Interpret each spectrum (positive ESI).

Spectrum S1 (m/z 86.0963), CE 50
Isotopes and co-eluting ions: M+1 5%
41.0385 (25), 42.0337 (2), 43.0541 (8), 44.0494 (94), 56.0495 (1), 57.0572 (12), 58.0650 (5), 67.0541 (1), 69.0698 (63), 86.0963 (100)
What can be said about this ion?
The ion is C5H12N+. Possibly formed in the source. Confidence 1.00. tR 5.6 min.
Peak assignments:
  m/z 41.0385 C3H5+ loss of C2H7N
  m/z 43.0541 C3H7+ loss of C2H5N
  m/z 44.0494 C2H6N+ loss of C3H6
  m/z 58.0650 C3H8N+ loss of C2H4
  m/z 69.0698 C5H9+ loss of NH3
  m/z 86.0963 precursor

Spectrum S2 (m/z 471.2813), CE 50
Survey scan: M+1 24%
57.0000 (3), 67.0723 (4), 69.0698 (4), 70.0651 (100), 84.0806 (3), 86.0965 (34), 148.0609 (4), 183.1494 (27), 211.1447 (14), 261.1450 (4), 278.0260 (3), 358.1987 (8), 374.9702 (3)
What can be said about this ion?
Level 3: related to the [M+H]+ ion of diprotin A, CCC(C)C(N)C(=O)N1CCCC1C(=O)NC(C(=O)O)C(C)CC, with +C5H7NO3 (+129.0426 Da). Likely C22H38N4O7, observed as [M+H]+. The formula is firmer than the structure. tR 5.5 min.
Peak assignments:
  m/z 69.0698 C5H9+
  m/z 70.0651 C4H8N+
  m/z 86.0965 C5H12N+
  m/z 183.1494 C10H19N2O+
  m/z 211.1447 C11H19N2O2+
  m/z 261.1450 C11H21N2O5+

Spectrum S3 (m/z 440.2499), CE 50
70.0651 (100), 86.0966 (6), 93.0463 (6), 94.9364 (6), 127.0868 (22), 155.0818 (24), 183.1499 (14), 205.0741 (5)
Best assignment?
Likely formula C20H33N5O6 ([M+H]+, ion C20H34N5O6+). Confidence 0.96. tR 5.5 min.
Possible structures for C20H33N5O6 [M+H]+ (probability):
  CCC(C)C(NC(=O)C1CCCN1C(=O)C1CCCN1C(=O)CN)C(=O)NCC(=O)O (in silico), p=0.08
  CC(C)CC(NC(=O)C1CCCN1C(=O)C1CCCN1C(=O)CN)C(=O)NCC(=O)O (in silico), p=0.04
  none of these, p=0.88
Peak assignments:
  m/z 70.0651 C4H8N+
  m/z 86.0966 C5H12N+
  m/z 127.0868 C6H11N2O+
  m/z 155.0818 C7H11N2O2+
  m/z 183.1499 C10H19N2O+

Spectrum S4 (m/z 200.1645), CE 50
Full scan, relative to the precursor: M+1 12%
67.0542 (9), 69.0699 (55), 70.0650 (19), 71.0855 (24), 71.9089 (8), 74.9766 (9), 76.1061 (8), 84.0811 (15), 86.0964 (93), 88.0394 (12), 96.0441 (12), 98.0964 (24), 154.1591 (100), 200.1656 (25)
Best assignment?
Likely formula C11H21NO2 ([M+H]+, ion C11H22NO2+). Confidence 0.73. tR 5.5 min.
Peak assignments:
  m/z 67.0542 C5H7+
  m/z 69.0699 C5H9+
  m/z 70.0650 C4H8N+
  m/z 71.0855 C5H11+
  m/z 84.0811 C5H10N+
  m/z 86.0964 C5H12N+
  m/z 88.0394 C3H6NO2+
  m/z 96.0441 C5H6NO+
  m/z 98.0964 C6H12N+
  m/z 154.1591 C10H20N+ loss of CH2O2
  m/z 200.1656 precursor

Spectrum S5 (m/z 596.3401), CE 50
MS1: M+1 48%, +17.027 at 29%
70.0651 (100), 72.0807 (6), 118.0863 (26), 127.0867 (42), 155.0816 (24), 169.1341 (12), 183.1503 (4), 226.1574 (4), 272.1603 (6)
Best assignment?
Likely formula C27H45N7O8 ([M+H]+, ion C27H46N7O8+). Class: Polypeptides. Confidence 0.92. tR 5.5 min.
Possible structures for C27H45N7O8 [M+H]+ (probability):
  CC(C)CC(NC(=O)C1CCCN1C(=O)CN)C(=O)NCC(=O)N1CCCC1C(=O)NC(C(=O)NCC(=O)O)C(C)C (in silico), p=0.10
  none of these, p=0.90
Peak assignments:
  m/z 70.0651 C4H8N+
  m/z 72.0807 C4H10N+
  m/z 118.0863 C5H12NO2+
  m/z 127.0867 C6H11N2O+
  m/z 155.0816 C7H11N2O2+
  m/z 169.1341 C9H17N2O+
  m/z 272.1603 C12H22N3O4+

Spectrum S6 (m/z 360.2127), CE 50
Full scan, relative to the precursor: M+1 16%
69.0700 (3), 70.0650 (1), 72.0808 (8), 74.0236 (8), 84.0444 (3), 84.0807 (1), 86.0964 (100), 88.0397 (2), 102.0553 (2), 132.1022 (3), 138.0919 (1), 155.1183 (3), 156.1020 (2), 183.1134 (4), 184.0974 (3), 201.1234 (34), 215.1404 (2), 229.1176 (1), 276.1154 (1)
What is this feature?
Likely formula C16H29N3O6 ([M+H]+, ion C16H30N3O6+). Confidence 1.00. tR 5.5 min.
Peak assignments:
  m/z 72.0808 C4H10N+
  m/z 74.0236 C2H4NO2+
  m/z 86.0964 C5H12N+
  m/z 201.1234 C9H17N2O3+

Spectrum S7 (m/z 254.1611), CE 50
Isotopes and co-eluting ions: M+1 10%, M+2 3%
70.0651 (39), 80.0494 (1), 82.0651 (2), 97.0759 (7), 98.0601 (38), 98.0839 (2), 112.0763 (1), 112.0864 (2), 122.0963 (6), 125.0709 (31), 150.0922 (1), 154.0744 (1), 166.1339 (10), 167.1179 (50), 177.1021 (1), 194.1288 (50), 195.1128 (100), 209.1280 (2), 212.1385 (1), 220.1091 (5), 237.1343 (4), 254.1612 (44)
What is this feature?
The ion is C11H20N5O2+. Confidence 1.00. tR 5.5 min.
Peak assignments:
  m/z 70.0651 C4H8N+
  m/z 97.0759 C5H9N2+
  m/z 98.0601 C5H8NO+
  m/z 122.0963 C8H12N+
  m/z 125.0709 C6H9N2O+
  m/z 166.1339 C9H16N3+ loss of C2H4N2O2
  m/z 167.1179 C9H15N2O+ loss of C2H5N3O
  m/z 194.1288 C10H16N3O+ loss of CH4N2O
  m/z 195.1128 C10H15N2O2+ loss of CH5N3
  m/z 237.1343 C11H17N4O2+ loss of NH3
  m/z 254.1612 precursor

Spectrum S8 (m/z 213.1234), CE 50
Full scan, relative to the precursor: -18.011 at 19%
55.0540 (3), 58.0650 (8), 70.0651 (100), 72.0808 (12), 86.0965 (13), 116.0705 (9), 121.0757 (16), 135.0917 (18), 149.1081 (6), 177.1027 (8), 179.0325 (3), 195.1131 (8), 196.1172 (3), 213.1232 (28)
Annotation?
The ion is C10H17N2O3+. Class: Carboxylic acids and derivatives. Possibly formed in the source. Confidence 1.00. tR 5.5 min.
Peak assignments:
  m/z 58.0650 C3H8N+
  m/z 70.0651 C4H8N+
  m/z 72.0808 C4H10N+
  m/z 86.0965 C5H12N+
  m/z 116.0705 C5H10NO2+ loss of C5H7NO
  m/z 121.0757 C7H9N2+ loss of C3H8O3
  m/z 135.0917 C8H11N2+ loss of C2H6O3
  m/z 149.1081 C9H13N2+ loss of CH2O2 + H2O
  m/z 177.1027 C10H13N2O+ loss of 2 H2O
  m/z 195.1131 C10H15N2O2+ loss of H2O
  m/z 213.1232 precursor

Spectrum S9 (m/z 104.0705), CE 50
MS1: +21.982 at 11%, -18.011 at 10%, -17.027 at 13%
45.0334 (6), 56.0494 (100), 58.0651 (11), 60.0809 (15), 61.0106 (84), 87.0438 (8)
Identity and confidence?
Likely formula C4H9NO2 ([M+H]+, ion C4H10NO2+). Confidence 0.99. tR 5.6 min.
Peak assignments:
  m/z 45.0334 C2H5O+ loss of C2H5NO
  m/z 56.0494 C3H6N+ loss of CH4O2
  m/z 58.0651 C3H8N+ loss of CH2O2
  m/z 60.0809 C3H10N+ loss of CO2
  m/z 87.0438 C4H7O2+ loss of NH3

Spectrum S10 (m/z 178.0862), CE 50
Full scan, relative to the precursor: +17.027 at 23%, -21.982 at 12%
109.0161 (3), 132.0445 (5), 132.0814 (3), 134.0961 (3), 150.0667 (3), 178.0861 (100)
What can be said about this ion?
Likely formula C10H11NO2 ([M+H]+, ion C10H12NO2+). Confidence 0.91. tR 5.5 min.
Possible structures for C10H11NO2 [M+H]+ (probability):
  2-ethoxy-2H-3,1-benzoxazine, CCOC1N=c2ccccc2=CO1, p=0.15
  O=C(O)C1NCCc2ccccc21, p=0.04
  none of these, p=0.81
Peak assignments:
  m/z 109.0161 C5H3NO2+•
  m/z 132.0445 C8H6NO+ loss of C2H6O
  m/z 132.0814 C9H10N+ loss of CH2O2
  m/z 134.0961 C9H12N+ loss of CO2
  m/z 150.0667 C9H10O2+•
  m/z 178.0861 precursor

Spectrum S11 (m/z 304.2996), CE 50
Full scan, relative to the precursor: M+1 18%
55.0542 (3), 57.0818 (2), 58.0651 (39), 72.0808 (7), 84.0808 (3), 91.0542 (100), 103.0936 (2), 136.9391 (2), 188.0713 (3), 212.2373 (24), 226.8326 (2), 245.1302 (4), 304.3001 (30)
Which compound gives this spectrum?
The ion is C21H38N+. Confidence 1.00. tR 5.5 min.
Peak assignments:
  m/z 58.0651 C3H8N+
  m/z 72.0808 C4H10N+
  m/z 91.0542 C7H7+
  m/z 212.2373 C14H30N+ loss of C7H8
  m/z 304.3001 precursor

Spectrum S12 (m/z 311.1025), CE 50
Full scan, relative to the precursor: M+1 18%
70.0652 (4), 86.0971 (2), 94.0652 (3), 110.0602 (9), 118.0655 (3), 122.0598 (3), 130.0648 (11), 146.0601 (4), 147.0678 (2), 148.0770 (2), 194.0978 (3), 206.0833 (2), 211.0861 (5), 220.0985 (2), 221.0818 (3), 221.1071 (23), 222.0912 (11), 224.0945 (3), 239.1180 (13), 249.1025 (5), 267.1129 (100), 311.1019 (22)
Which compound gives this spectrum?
Likely formula C17H14N2O4 ([M+H]+, ion C17H15N2O4+). Confidence 0.73. tR 5.5 min.
Peak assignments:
  m/z 110.0602 C6H8NO+
  m/z 130.0648 C9H8N+
  m/z 211.0861 C13H11N2O+
  m/z 221.1071 C15H13N2+ loss of C2H2O4
  m/z 222.0912 C15H12NO+ loss of C2H3NO3
  m/z 239.1180 C15H15N2O+ loss of C2O3
  m/z 249.1025 C16H13N2O+ loss of CH2O3
  m/z 267.1129 C16H15N2O2+ loss of CO2
  m/z 311.1019 precursor

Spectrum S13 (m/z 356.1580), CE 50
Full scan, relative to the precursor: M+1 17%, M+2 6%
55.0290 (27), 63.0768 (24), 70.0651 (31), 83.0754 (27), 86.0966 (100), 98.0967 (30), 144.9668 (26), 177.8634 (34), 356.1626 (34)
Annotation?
Likely formula C14H27N3O5 ([M+K]+, ion C14H27KN3O5+). Another ion of the same compound would help confirm this. Confidence 0.90. tR 5.5 min.
Peak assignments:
  m/z 55.0290 C2H3N2+
  m/z 70.0651 C4H8N+
  m/z 86.0966 C5H12N+
  m/z 98.0967 C6H12N+
  m/z 144.9668 C4KN3O+•

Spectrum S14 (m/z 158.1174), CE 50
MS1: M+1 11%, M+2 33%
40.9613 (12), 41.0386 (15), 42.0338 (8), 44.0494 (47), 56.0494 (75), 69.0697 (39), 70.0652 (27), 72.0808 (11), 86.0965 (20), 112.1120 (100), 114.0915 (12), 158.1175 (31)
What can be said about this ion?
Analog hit: Azepane-2-carboxylic acid | O=C(O)C1CCCCCN1 | [M+H]+ | delta +14.0157 | +CH2. That gives C8H15NO2 ([M+H]+). Probably one more CH2 (methylated form or homolog); the site is not known. The scaffold is a hypothesis. tR 5.5 min.
Peak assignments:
  m/z 41.0386 C3H5+
  m/z 42.0338 C2H4N+
  m/z 44.0494 C2H6N+
  m/z 56.0494 C3H6N+
  m/z 69.0697 C5H9+ loss of C3H7NO2
  m/z 70.0652 C4H8N+ loss of C4H8O2
  m/z 112.1120 C7H14N+ loss of CH2O2
  m/z 158.1175 precursor

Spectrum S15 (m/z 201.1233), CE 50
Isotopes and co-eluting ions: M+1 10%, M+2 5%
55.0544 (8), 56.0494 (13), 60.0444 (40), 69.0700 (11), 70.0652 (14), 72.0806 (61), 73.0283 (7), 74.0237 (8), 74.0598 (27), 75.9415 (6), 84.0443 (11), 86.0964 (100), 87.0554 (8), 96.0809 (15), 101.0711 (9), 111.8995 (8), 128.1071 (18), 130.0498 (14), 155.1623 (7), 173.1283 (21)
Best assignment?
The ion is C9H17N2O3+. Class: Carboxylic acids and derivatives. Confidence 1.00. tR 5.5 min.
Possible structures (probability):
  CC(C)CC1N=C(O)C(CO)N=C1O as [M+H]+, p=0.15
  Cyclo-(Ile-Ser), CCC(C)C1NC(=O)C(CO)NC1=O as [M+H]+, p=0.07
  Serylleucine, CC(C)CC(NC(=O)C(N)CO)C(=O)O as [M+H-H2O]+, p=0.05
  Ser-Ile, CCC(C)C(NC(=O)C(N)CO)C(=O)O as [M+H-H2O]+, p=0.04
  none of these, p=0.69
Peak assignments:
  m/z 55.0544 C4H7+
  m/z 56.0494 C3H6N+
  m/z 60.0444 C2H6NO+
  m/z 69.0700 C5H9+
  m/z 70.0652 C4H8N+
  m/z 72.0806 C4H10N+
  m/z 73.0283 C3H5O2+
  m/z 74.0237 C2H4NO2+
  m/z 74.0598 C3H8NO+
  m/z 84.0443 C4H6NO+
  m/z 86.0964 C5H12N+
  m/z 87.0554 C3H7N2O+
  m/z 96.0809 C6H10N+
  m/z 101.0711 C4H9N2O+
  m/z 128.1071 C7H14NO+ loss of C2H3NO2
  m/z 130.0498 C5H8NO3+ loss of C4H9N
  m/z 173.1283 C8H17N2O2+ loss of CO

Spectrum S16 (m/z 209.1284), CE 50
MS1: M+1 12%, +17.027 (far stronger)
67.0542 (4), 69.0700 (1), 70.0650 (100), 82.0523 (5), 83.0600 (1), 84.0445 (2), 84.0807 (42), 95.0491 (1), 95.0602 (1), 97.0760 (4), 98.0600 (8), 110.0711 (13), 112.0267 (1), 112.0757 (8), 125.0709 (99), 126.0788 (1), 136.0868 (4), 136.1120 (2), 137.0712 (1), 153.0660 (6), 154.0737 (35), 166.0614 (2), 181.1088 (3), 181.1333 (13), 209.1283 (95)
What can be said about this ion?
The ion is C11H17N2O2+. Possibly formed in the source. Confidence 0.99. tR 5.5 min.
Peak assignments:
  m/z 70.0650 C4H8N+
  m/z 84.0807 C5H10N+
  m/z 98.0600 C5H8NO+
  m/z 112.0757 C6H10NO+ loss of C5H7NO
  m/z 125.0709 C6H9N2O+ loss of C5H8O
  m/z 153.0660 C7H9N2O2+ loss of C4H8
  m/z 154.0737 C7H10N2O2+•
  m/z 181.1333 C10H17N2O+ loss of CO
  m/z 209.1283 precursor

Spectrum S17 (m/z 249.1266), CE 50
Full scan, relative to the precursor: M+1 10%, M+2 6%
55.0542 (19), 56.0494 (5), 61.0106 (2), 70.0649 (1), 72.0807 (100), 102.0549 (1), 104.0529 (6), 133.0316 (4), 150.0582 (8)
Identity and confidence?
[M+H]+ of C10H20N2O3S; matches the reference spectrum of CSCCC(NC(=O)C(N)C(C)C)C(=O)O. tR 5.5 min.
Peak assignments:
  m/z 55.0542 C4H7+
  m/z 56.0494 C3H6N+
  m/z 70.0649 C4H8N+
  m/z 72.0807 C4H10N+ valine immonium
  m/z 102.0549 C4H8NO2+
  m/z 104.0529 C4H10NS+
  m/z 133.0316 C5H9O2S+ from *C(CCSC)C(=O)O
  m/z 150.0582 C5H12NO2S+ from *NC(CCSC)C(=O)O

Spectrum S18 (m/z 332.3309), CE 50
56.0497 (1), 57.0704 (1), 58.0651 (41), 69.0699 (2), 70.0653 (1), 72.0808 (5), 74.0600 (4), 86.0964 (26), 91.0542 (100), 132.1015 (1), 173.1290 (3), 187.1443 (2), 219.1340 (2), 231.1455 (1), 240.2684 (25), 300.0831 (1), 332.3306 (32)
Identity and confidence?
Benzyl-dimethyl-tetradecylammonium, CCCCCCCCCCCCCC[N+](C)(C)Cc1ccccc1 or a close isomer (C23H42N, [M]+). Confidence 0.93. tR 5.5 min.
Possible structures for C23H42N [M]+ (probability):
  Benzyl-dimethyl-tetradecylammonium, CCCCCCCCCCCCCC[N+](C)(C)Cc1ccccc1, p=0.93
  none of these, p=0.07
Peak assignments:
  m/z 58.0651 C3H8N+
  m/z 72.0808 C4H10N+
  m/z 86.0964 C5H12N+
  m/z 91.0542 C7H7+
  m/z 240.2684 C16H34N+ loss of C7H8
  m/z 332.3306 precursor

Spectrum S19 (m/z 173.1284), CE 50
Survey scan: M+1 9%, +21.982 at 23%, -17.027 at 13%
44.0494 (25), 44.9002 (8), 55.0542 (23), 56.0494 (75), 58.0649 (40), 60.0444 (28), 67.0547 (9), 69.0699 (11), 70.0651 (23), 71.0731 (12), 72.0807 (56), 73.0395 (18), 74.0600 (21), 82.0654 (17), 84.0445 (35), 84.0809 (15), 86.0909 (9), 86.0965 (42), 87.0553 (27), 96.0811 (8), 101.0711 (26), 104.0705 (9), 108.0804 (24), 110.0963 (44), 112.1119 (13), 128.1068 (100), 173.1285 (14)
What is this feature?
The ion is C8H17N2O2+. Confidence 0.99. tR 5.6 min.
Peak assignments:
  m/z 44.0494 C2H6N+
  m/z 55.0542 C4H7+
  m/z 56.0494 C3H6N+
  m/z 58.0649 C3H8N+
  m/z 60.0444 C2H6NO+
  m/z 67.0547 C5H7+
  m/z 69.0699 C5H9+
  m/z 70.0651 C4H8N+
  m/z 72.0807 C4H10N+
  m/z 73.0395 C2H5N2O+
  m/z 74.0600 C3H8NO+ loss of C5H9NO
  m/z 82.0654 C5H8N+ loss of C3H9NO2
  m/z 84.0445 C4H6NO+ loss of C4H11NO
  m/z 84.0809 C5H10N+ loss of C3H7NO2
  m/z 86.0965 C5H12N+ loss of C3H5NO2
  m/z 87.0553 C3H7N2O+ loss of C5H10O
  m/z 96.0811 C6H10N+ loss of C2H7NO2
  m/z 101.0711 C4H9N2O+ loss of C4H8O
  m/z 104.0705 C4H10NO2+ loss of C4H7N
  m/z 108.0804 C7H10N+ loss of CH7NO2
  m/z 110.0963 C7H12N+ loss of CH5NO2
  m/z 112.1119 C7H14N+ loss of CH3NO2
  m/z 128.1068 C7H14NO+ loss of CH3NO
  m/z 173.1285 precursor

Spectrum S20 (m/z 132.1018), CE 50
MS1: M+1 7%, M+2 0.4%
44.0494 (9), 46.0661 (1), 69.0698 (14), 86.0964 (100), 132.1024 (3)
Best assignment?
The ion is C6H14NO2+. Possibly formed in the source. Confidence 1.00. tR 5.6 min.
Peak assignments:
  m/z 44.0494 C2H6N+ loss of C4H8O2
  m/z 69.0698 C5H9+ loss of CH5NO2
  m/z 86.0964 C5H12N+ loss of CH2O2
  m/z 132.1024 precursor

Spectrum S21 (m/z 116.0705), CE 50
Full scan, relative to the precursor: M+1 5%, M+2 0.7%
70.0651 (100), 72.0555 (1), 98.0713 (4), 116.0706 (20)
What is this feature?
The ion is C5H10NO2+. Possibly formed in the source. Confidence 1.00. tR 5.6 min.
Peak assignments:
  m/z 70.0651 C4H8N+ loss of CH2O2
  m/z 116.0706 precursor

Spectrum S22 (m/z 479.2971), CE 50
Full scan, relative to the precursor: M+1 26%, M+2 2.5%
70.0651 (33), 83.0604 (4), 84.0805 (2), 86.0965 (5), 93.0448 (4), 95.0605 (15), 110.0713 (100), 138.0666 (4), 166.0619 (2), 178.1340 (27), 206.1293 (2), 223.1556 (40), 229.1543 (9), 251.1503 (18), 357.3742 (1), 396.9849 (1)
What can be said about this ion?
The ion is C23H39N6O5+. Confidence 1.00. tR 5.5 min.
Peak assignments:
  m/z 70.0651 C4H8N+
  m/z 83.0604 C4H7N2+
  m/z 86.0965 C5H12N+
  m/z 95.0605 C5H7N2+
  m/z 110.0713 C5H8N3+
  m/z 138.0666 C6H8N3O+
  m/z 178.1340 C10H16N3+
  m/z 223.1556 C11H19N4O+
  m/z 229.1543 C11H21N2O3+
  m/z 251.1503 C12H19N4O2+

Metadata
MS platform: Thermo Orbitrap Exploris 240
Run type: pooled QC
Sample metadata: material: Bacterial cells
Project: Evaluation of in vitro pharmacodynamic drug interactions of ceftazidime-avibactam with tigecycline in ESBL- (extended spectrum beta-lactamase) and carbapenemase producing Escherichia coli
